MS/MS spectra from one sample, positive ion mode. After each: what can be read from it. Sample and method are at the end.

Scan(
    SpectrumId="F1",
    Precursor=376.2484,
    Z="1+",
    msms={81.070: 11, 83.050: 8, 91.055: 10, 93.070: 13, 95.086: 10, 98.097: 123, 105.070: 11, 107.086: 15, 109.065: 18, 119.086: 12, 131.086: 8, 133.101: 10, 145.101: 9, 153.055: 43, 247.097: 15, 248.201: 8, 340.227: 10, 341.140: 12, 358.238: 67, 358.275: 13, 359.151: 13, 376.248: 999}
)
Ion C22H34NO4+, likely [M+H]+ of C22H33NO4; structure open. (p = 0.77). Retention 6.0 min.
Ranked candidates for C22H33NO4 [M+H]+: Neotuberostemonine, CCC1C2CCCCN3C(C4CC(C)C(=O)O4)CC(C4C(C)C(=O)OC14)C23 14% | other 86%

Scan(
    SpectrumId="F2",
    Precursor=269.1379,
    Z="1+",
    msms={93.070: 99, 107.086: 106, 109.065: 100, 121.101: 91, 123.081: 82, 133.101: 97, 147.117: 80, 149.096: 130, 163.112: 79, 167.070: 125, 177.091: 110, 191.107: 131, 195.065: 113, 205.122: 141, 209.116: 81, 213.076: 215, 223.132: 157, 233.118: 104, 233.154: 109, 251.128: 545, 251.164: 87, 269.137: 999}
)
No annotation. Retention 6.1 min.

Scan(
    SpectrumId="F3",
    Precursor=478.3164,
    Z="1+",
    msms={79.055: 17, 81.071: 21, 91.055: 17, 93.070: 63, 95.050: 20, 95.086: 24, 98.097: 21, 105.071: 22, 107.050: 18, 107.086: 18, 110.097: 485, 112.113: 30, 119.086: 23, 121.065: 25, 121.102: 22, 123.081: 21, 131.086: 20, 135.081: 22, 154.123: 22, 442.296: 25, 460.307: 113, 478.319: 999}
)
The ion is C27H44NO6+. (p = 0.99). Retention 6.2 min.

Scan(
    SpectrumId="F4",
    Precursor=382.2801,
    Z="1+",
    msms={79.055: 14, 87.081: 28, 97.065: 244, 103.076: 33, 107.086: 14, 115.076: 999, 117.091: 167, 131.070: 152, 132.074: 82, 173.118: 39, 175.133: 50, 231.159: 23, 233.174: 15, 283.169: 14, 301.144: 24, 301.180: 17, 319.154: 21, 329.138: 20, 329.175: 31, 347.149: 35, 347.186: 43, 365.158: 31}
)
Ion C18H40NO7+, likely [M+NH4]+ of C18H36O7; structure open. (p = 0.94). Retention 6.4 min.

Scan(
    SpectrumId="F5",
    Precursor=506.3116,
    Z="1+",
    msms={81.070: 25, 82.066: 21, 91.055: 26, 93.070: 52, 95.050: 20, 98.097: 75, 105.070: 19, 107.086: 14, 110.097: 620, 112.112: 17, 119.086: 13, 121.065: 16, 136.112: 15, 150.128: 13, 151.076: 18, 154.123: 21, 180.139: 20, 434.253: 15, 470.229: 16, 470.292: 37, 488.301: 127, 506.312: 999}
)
Ion formula probably C28H44NO7+. (p = 0.86). Retention 6.3 min.

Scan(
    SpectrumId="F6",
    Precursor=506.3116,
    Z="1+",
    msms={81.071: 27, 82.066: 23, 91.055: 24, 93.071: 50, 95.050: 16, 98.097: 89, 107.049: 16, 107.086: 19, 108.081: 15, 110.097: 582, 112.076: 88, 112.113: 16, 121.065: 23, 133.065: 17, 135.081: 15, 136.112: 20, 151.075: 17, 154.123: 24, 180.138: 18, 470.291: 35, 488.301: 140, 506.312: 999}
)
Ion formula probably C28H44NO7+. (p = 0.86). Retention 6.5 min.

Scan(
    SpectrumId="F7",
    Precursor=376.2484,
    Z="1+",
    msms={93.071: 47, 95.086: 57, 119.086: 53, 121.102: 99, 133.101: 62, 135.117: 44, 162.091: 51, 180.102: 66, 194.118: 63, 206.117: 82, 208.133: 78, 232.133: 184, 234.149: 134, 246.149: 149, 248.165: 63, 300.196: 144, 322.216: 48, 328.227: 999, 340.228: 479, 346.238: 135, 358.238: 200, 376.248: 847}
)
Ion C22H34NO4+, likely [M+H]+ of C22H33NO4; structure open. (p = 0.84). Retention 6.3 min.

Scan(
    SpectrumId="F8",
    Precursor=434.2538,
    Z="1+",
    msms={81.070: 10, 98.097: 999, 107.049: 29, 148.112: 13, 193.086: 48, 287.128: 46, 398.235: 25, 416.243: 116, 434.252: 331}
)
Ion C24H36NO6+, likely [M+H]+ of C24H35NO6; structure open. (p = 0.92). Retention 6.1 min.

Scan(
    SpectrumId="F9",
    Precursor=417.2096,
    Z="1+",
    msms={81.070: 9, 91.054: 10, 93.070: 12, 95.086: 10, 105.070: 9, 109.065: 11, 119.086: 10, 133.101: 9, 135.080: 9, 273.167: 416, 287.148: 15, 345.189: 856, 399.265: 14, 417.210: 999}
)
Ion C18H34NaO9+, likely [M+Na]+ of C18H34O9; structure open. (p = 0.95). Retention 6.4 min.
Ranked candidates for C18H34O9 [M+Na]+: O=C(O)CCOCCCOCCCOCCCOCCCOCCC(=O)O (in silico) 15% | C=CCOCCOCCOCCOCCOCCOCCOCCC(=O)O 8% | other 77%

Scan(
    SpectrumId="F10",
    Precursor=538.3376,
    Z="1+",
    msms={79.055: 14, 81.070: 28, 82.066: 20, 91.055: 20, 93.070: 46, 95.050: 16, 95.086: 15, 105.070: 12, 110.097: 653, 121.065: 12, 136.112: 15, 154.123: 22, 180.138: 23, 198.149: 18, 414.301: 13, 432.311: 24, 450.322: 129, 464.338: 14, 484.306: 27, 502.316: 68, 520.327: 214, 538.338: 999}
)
The ion is C29H48NO8+. (p = 0.94). Retention 6.1 min.

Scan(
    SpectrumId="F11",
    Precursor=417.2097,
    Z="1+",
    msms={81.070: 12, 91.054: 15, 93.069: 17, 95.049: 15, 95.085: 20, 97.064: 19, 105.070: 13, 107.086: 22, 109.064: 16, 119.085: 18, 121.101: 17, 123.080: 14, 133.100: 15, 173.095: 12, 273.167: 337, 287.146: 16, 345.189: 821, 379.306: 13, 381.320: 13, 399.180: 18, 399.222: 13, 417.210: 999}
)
Ion C18H34NaO9+, likely [M+Na]+ of C18H34O9; structure open. (p = 0.92). Retention 6.5 min.
Ranked candidates for C18H34O9 [M+Na]+: O=C(O)CCOCCCOCCCOCCCOCCCOCCC(=O)O (in silico) 15% | C=CCOCCOCCOCCOCCOCCOCCOCCC(=O)O 8% | other 77%

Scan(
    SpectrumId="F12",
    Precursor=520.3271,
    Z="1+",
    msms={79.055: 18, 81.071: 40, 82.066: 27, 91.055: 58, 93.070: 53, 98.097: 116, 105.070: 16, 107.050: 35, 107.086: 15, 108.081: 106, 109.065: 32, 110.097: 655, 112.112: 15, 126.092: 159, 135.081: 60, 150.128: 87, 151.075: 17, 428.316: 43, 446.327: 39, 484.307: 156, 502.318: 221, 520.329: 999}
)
The ion is C29H46NO7+. (p = 0.95). Retention 6.3 min.

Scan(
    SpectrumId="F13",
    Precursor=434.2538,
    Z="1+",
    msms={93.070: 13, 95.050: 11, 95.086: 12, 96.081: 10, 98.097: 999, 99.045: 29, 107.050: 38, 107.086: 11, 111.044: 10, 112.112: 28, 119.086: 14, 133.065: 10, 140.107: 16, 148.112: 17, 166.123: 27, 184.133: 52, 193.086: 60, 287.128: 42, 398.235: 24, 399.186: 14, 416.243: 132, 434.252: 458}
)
Ion C24H36NO6+, likely [M+H]+ of C24H35NO6; structure open. (p = 0.91). Retention 6.2 min.

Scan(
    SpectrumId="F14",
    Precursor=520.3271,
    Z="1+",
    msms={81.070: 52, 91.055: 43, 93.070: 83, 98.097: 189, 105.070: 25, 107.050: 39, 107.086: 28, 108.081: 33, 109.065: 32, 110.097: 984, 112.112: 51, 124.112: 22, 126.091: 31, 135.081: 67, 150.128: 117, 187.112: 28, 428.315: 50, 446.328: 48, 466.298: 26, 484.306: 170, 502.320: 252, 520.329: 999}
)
The ion is C29H46NO7+. (p = 0.95). Retention 6.1 min.

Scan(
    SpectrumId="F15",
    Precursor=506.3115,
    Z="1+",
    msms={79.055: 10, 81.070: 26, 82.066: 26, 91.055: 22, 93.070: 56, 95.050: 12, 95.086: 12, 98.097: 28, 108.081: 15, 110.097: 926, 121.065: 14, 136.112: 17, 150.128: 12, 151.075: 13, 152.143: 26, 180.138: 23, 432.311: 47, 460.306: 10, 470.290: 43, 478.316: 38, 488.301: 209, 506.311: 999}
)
Ion formula probably C28H44NO7+. (p = 0.86). Retention 6.2 min.

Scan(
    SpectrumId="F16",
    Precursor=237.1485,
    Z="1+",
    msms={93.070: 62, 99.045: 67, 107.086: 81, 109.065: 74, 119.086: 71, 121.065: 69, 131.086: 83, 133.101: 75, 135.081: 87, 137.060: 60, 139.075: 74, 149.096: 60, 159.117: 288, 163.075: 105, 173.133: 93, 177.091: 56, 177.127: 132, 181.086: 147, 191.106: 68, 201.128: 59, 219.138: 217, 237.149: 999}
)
Ion C14H21O3+, likely [M+H]+ of C14H20O3; structure open. (p = 0.90). Retention 6.0 min.

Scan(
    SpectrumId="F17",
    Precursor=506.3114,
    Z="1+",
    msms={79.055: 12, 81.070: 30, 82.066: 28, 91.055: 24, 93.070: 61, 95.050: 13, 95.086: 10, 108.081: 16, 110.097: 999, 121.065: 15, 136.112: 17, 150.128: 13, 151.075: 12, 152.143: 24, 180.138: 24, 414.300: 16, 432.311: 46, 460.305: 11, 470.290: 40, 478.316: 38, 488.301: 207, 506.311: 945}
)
Ion formula probably C28H44NO7+. (p = 0.86). Retention 6.1 min.

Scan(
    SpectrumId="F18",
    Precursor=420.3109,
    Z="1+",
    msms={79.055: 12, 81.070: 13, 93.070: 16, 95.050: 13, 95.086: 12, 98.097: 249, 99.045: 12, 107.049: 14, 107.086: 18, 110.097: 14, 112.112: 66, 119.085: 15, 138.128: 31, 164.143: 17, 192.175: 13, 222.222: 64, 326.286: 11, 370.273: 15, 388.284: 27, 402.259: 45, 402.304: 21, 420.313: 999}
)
The ion is C25H42NO4+. (p = 0.94). Retention 6.0 min.

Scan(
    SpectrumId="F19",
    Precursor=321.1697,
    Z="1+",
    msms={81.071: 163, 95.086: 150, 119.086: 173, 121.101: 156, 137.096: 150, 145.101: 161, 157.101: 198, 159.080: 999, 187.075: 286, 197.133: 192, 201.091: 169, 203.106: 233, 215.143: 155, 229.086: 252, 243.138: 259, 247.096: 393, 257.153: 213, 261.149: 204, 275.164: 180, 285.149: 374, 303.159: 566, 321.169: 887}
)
Ion C18H25O5+, likely [M+H]+ of C18H24O5; structure open. (p = 0.76). Retention 6.4 min.

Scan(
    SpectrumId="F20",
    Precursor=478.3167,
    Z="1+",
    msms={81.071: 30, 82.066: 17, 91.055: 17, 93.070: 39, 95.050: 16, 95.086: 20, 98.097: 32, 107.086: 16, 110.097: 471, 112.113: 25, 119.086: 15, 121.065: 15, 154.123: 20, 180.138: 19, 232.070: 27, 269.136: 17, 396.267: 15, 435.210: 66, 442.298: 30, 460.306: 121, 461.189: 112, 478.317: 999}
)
The ion is C27H44NO6+. (p = 0.99). Retention 6.4 min.

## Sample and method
Source given for the study: environmental samples
MS platform: Q Exactive
Preparation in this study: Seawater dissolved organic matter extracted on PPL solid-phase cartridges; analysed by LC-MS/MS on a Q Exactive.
Sample metadata: material: seawater dissolved organic matter (PPL extract); setting: coastal survey (SMART); extract: PPL solid phase extraction
Dataset: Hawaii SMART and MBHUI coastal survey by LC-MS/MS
